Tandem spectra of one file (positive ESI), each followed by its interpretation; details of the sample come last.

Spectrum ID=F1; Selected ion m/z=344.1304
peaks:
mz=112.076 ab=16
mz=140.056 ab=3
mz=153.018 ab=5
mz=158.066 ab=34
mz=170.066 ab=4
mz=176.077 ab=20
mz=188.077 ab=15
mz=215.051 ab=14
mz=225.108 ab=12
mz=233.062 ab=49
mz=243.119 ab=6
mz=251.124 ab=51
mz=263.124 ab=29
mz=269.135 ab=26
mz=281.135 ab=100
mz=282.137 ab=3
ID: Unknown. CE 27.5.

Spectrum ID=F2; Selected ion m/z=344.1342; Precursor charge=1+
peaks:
mz=56.966 ab=5
mz=67.055 ab=3
mz=69.034 ab=7 ion=C4H5O+
mz=73.029 ab=3
mz=81.034 ab=4 ion=C5H5O+
mz=85.029 ab=11 ion=C4H5O2+
mz=91.055 ab=5 ion=C7H7+
mz=97.029 ab=8 ion=C5H5O2+
mz=98.976 ab=4
mz=108.081 ab=9 ion=C7H10N+
mz=109.029 ab=3
mz=119.050 ab=5 ion=C8H7O+
mz=127.039 ab=5 ion=C6H7O3+
mz=136.076 ab=100 ion=C8H10NO+
mz=138.055 ab=5 ion=C7H8NO2+
mz=146.060 ab=4 ion=C9H8NO+ (C6H14O7 lost)
mz=164.071 ab=33 ion=C9H10NO2+ (C6H12O6 lost)
mz=166.050 ab=6 ion=C8H8NO3+ (C7H14O5 lost)
mz=182.081 ab=58 ion=C9H12NO3+ (C6H10O5 lost)
mz=183.076 ab=4
mz=326.124 ab=3
mz=344.134 ab=48 ion=C15H22NO8+ (precursor)
ID: The ion is C15H22NO8+. CE 27.5.

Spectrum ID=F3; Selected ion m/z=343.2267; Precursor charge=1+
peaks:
mz=55.055 ab=9 ion=C4H7+
mz=67.055 ab=23 ion=C5H7+
mz=68.998 ab=10 ion=C3HO2+
mz=69.071 ab=10 ion=C5H9+
mz=79.055 ab=31 ion=C6H7+
mz=81.071 ab=30 ion=C6H9+
mz=91.055 ab=20 ion=C7H7+
mz=93.071 ab=46 ion=C7H9+
mz=95.086 ab=22 ion=C7H11+
mz=105.070 ab=12 ion=C8H9+
mz=107.086 ab=33 ion=C8H11+
mz=109.102 ab=8 ion=C8H13+
mz=111.008 ab=17 ion=C5H3O3+
mz=119.086 ab=14 ion=C9H11+
mz=121.102 ab=23 ion=C9H13+
mz=133.101 ab=10 ion=C10H13+
mz=135.117 ab=23 ion=C10H15+
mz=139.039 ab=11 ion=C7H7O3+
mz=149.133 ab=11 ion=C11H17+ (C11H14O3 lost)
mz=161.133 ab=9 ion=C12H17+ (C10H14O3 lost)
mz=301.180 ab=8 ion=C19H25O3+ (C3H6 lost)
mz=343.227 ab=100 ion=C22H31O3+ (precursor)
ID: The ion is C22H31O3+. CE 27.5.

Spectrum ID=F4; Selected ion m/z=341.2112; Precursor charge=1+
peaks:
mz=67.055 ab=22 ion=C5H7+
mz=79.055 ab=17 ion=C6H7+
mz=81.071 ab=34 ion=C6H9+
mz=91.055 ab=18 ion=C7H7+
mz=93.070 ab=15 ion=C7H9+
mz=95.086 ab=26 ion=C7H11+
mz=105.070 ab=15 ion=C8H9+
mz=117.070 ab=10 ion=C9H9+
mz=131.086 ab=16 ion=C10H11+
mz=139.039 ab=100 ion=C7H7O3+
mz=145.101 ab=11 ion=C11H13+ (C11H16O3 lost)
mz=159.117 ab=13 ion=C12H15+ (C10H14O3 lost)
mz=163.039 ab=20 ion=C9H7O3+ (C13H22 lost)
mz=165.055 ab=11 ion=C9H9O3+ (C13H20 lost)
mz=167.070 ab=13 ion=C9H11O3+ (C13H18 lost)
mz=189.164 ab=13 ion=C14H21+ (C8H8O3 lost)
mz=191.070 ab=13 ion=C11H11O3+ (C11H18 lost)
mz=203.070 ab=21 ion=C12H11O3+ (C10H18 lost)
mz=205.086 ab=16 ion=C12H13O3+ (C10H16 lost)
mz=215.180 ab=21 ion=C16H23+ (C6H6O3 lost)
mz=217.086 ab=14 ion=C13H13O3+ (C9H16 lost)
mz=341.211 ab=77 ion=C22H29O3+ (precursor)
ID: The ion is C22H29O3+. CE 27.5.

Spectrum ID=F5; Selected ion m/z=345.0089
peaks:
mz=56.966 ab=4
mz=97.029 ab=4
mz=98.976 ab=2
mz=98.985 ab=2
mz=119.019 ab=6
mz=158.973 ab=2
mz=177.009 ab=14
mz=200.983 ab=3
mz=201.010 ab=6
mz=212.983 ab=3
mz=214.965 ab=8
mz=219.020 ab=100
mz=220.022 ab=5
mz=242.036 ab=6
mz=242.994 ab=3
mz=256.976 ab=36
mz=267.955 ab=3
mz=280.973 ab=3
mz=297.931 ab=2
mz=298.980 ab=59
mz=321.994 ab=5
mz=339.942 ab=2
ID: No confident match or formula. CE 27.5.

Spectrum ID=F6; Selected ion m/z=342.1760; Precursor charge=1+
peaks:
mz=57.034 ab=5 ion=C3H5O+
mz=69.034 ab=7 ion=C4H5O+
mz=71.050 ab=4
mz=71.086 ab=9 ion=C5H11+
mz=73.065 ab=9 ion=C4H9O+
mz=79.055 ab=3
mz=81.034 ab=3
mz=81.071 ab=17 ion=C6H9+
mz=85.029 ab=17 ion=C4H5O2+
mz=97.029 ab=11 ion=C5H5O2+
mz=99.045 ab=3
mz=99.081 ab=22 ion=C6H11O+
mz=109.065 ab=20 ion=C7H9O+
mz=117.091 ab=100 ion=C6H13O2+
mz=127.039 ab=5 ion=C6H7O3+
mz=127.076 ab=45 ion=C7H11O2+
mz=145.049 ab=3
mz=163.039 ab=5 ion=C9H7O3+ (C4H21NO6 lost)
mz=163.097 ab=23 ion=C7H15O4+ (C6H13NO5 lost)
mz=180.065 ab=4
mz=180.086 ab=5 ion=C6H14NO5+ (C7H14O4 lost)
mz=180.122 ab=5 ion=C7H18NO4+ (C6H10O5 lost)
ID: Likely formula C13H24O9 ([M+NH4]+, ion C13H28NO9+). CE 27.5.

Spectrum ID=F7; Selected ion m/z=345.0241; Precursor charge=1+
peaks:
mz=115.055 ab=7
mz=131.050 ab=5
mz=137.060 ab=5
mz=143.049 ab=4
mz=159.044 ab=5
mz=171.044 ab=14
mz=187.039 ab=11
mz=199.039 ab=19 ion=C12H7O3+ (C4H2O6 lost)
mz=215.034 ab=12 ion=C12H7O4+ (C4H2O5 lost)
mz=227.034 ab=17 ion=C13H7O4+ (C3H2O5 lost)
mz=243.029 ab=20 ion=C13H7O5+ (C3H2O4 lost)
mz=245.045 ab=5 ion=C13H9O5+ (C3O4 lost)
mz=255.029 ab=18
mz=271.024 ab=19
mz=273.040 ab=12 ion=C14H9O6+ (C2O3 lost)
mz=283.024 ab=11
mz=289.035 ab=8 ion=C14H9O7+ (C2O2 lost)
mz=299.019 ab=48
mz=301.034 ab=38 ion=C15H9O7+ (CO2 lost)
mz=317.029 ab=11 ion=C15H9O8+ (CO lost)
mz=327.014 ab=13
mz=345.024 ab=100 ion=C16H9O9+ (precursor)
ID: The ion is C16H9O9+. CE 27.5.

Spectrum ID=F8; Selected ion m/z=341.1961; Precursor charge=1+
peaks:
mz=55.055 ab=33 ion=C4H7+
mz=67.055 ab=58 ion=C5H7+
mz=69.034 ab=45 ion=C4H5O+
mz=79.055 ab=51 ion=C6H7+
mz=81.034 ab=66 ion=C5H5O+
mz=81.071 ab=100 ion=C6H9+
mz=83.050 ab=33 ion=C5H7O+
mz=91.055 ab=50 ion=C7H7+
mz=93.070 ab=50 ion=C7H9+
mz=95.086 ab=85 ion=C7H11+
mz=105.070 ab=53 ion=C8H9+
mz=107.086 ab=34 ion=C8H11+
mz=109.102 ab=31 ion=C8H13+
mz=119.086 ab=40 ion=C9H11+
mz=137.060 ab=40 ion=C8H9O2+
mz=151.076 ab=30 ion=C9H11O2+ (C9H18O4 lost)
mz=181.050 ab=30 ion=C9H9O4+ (C9H20O2 lost)
mz=281.117 ab=33
mz=305.175 ab=33 ion=C18H25O4+ (2 H2O lost)
mz=309.112 ab=64
mz=313.143 ab=84
mz=323.185 ab=49 ion=C18H27O5+ (H2O lost)
ID: The ion is C18H29O6+. CE 27.5.

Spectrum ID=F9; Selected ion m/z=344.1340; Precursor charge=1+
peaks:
mz=69.034 ab=17 ion=C4H5O+
mz=78.035 ab=16 ion=C5H4N+
mz=81.034 ab=24 ion=C5H5O+
mz=85.029 ab=25 ion=C4H5O2+
mz=96.045 ab=4 ion=C5H6NO+
mz=97.029 ab=10 ion=C5H5O2+
mz=99.045 ab=5 ion=C5H7O2+
mz=106.029 ab=72 ion=C6H4NO+
mz=109.029 ab=15 ion=C6H5O2+
mz=122.060 ab=50 ion=C7H8NO+
mz=124.040 ab=100 ion=C6H6NO2+
mz=127.039 ab=11 ion=C6H7O3+
mz=145.050 ab=4
mz=154.050 ab=4 ion=C7H8NO3+ (C8H14O5 lost)
mz=164.071 ab=5 ion=C9H10NO2+ (C6H12O6 lost)
mz=182.081 ab=42 ion=C9H12NO3+ (C6H10O5 lost)
mz=232.062 ab=5 ion=C12H10NO4+ (C3H12O4 lost)
mz=250.071 ab=30 ion=C12H12NO5+ (C3H10O3 lost)
mz=268.082 ab=29 ion=C12H14NO6+ (C3H8O2 lost)
mz=299.019 ab=6
mz=301.033 ab=5
mz=344.133 ab=3 ion=C15H22NO8+ (precursor)
ID: Likely formula C15H21NO8 ([M+H]+, ion C15H22NO8+). CE 27.5.

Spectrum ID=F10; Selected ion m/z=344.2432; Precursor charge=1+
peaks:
mz=55.055 ab=9 ion=C4H7+
mz=57.034 ab=10 ion=C3H5O+
mz=67.055 ab=24 ion=C5H7+
mz=69.071 ab=23 ion=C5H9+
mz=70.023 ab=13
mz=71.050 ab=10 ion=C4H7O+
mz=79.055 ab=28 ion=C6H7+
mz=81.034 ab=12 ion=C5H5O+
mz=81.071 ab=20 ion=C6H9+
mz=91.055 ab=19 ion=C7H7+
mz=93.071 ab=17 ion=C7H9+
mz=95.050 ab=17 ion=C6H7O+
mz=95.086 ab=12 ion=C7H11+
mz=97.065 ab=100 ion=C6H9O+
mz=105.071 ab=10 ion=C8H9+
mz=107.086 ab=8 ion=C8H11+
mz=109.065 ab=9 ion=C7H9O+
mz=115.076 ab=23 ion=C6H11O2+
mz=117.070 ab=8 ion=C9H9+
mz=131.086 ab=8 ion=C10H11+
mz=133.102 ab=8 ion=C10H13+
mz=313.107 ab=9
ID: Likely formula C18H30O5 ([M+NH4]+, ion C18H34NO5+). CE 27.5.

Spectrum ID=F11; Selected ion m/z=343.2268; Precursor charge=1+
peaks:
mz=67.055 ab=33 ion=C5H7+
mz=79.055 ab=33 ion=C6H7+
mz=81.071 ab=44 ion=C6H9+
mz=91.055 ab=59 ion=C7H7+
mz=93.071 ab=81 ion=C7H9+
mz=95.050 ab=51 ion=C6H7O+
mz=95.086 ab=77 ion=C7H11+
mz=105.070 ab=100 ion=C8H9+
mz=107.086 ab=52 ion=C8H11+
mz=117.070 ab=37 ion=C9H9+
mz=119.086 ab=42 ion=C9H11+
mz=133.101 ab=32 ion=C10H13+
mz=145.101 ab=65 ion=C11H13+ (C11H18O3 lost)
mz=151.075 ab=47 ion=C9H11O2+ (C13H20O lost)
mz=153.055 ab=34 ion=C8H9O3+ (C14H22 lost)
mz=159.117 ab=36 ion=C12H15+ (C10H16O3 lost)
mz=161.133 ab=31 ion=C12H17+ (C10H14O3 lost)
mz=163.112 ab=56 ion=C11H15O+ (C11H16O2 lost)
mz=167.034 ab=60
mz=179.070 ab=52 ion=C10H11O3+ (C12H20 lost)
mz=203.143 ab=33 ion=C14H19O+ (C8H12O2 lost)
mz=343.227 ab=67 ion=C22H31O3+ (precursor)
ID: The ion is C22H31O3+. CE 27.5.

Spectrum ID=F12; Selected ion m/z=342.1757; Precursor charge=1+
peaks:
mz=57.034 ab=8 ion=C3H5O+
mz=69.034 ab=8 ion=C4H5O+
mz=71.050 ab=4 ion=C4H7O+
mz=71.086 ab=5 ion=C5H11+
mz=72.045 ab=5
mz=79.055 ab=5 ion=C6H7+
mz=81.034 ab=7 ion=C5H5O+
mz=81.071 ab=16 ion=C6H9+
mz=85.029 ab=17 ion=C4H5O2+
mz=90.056 ab=4
mz=91.055 ab=12 ion=C7H7+
mz=97.029 ab=8 ion=C5H5O2+
mz=99.081 ab=24 ion=C6H11O+
mz=109.029 ab=4 ion=C6H5O2+
mz=109.065 ab=19 ion=C7H9O+
mz=117.091 ab=100 ion=C6H13O2+
mz=120.081 ab=4
mz=127.039 ab=5 ion=C6H7O3+
mz=127.076 ab=48 ion=C7H11O2+
mz=145.050 ab=5 ion=C6H9O4+ (C7H19NO5 lost)
mz=153.018 ab=7 ion=C7H5O4+ (C6H23NO5 lost)
mz=163.097 ab=25 ion=C7H15O4+ (C6H13NO5 lost)
ID: Likely formula C13H24O9 ([M+NH4]+, ion C13H28NO9+). CE 27.5.

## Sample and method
Source given for the study: Syzygium hancei
Acquired on: Q Exactive
Project: Reference metabolome of Syzygium hancei, several tissues, redundant spectra removed
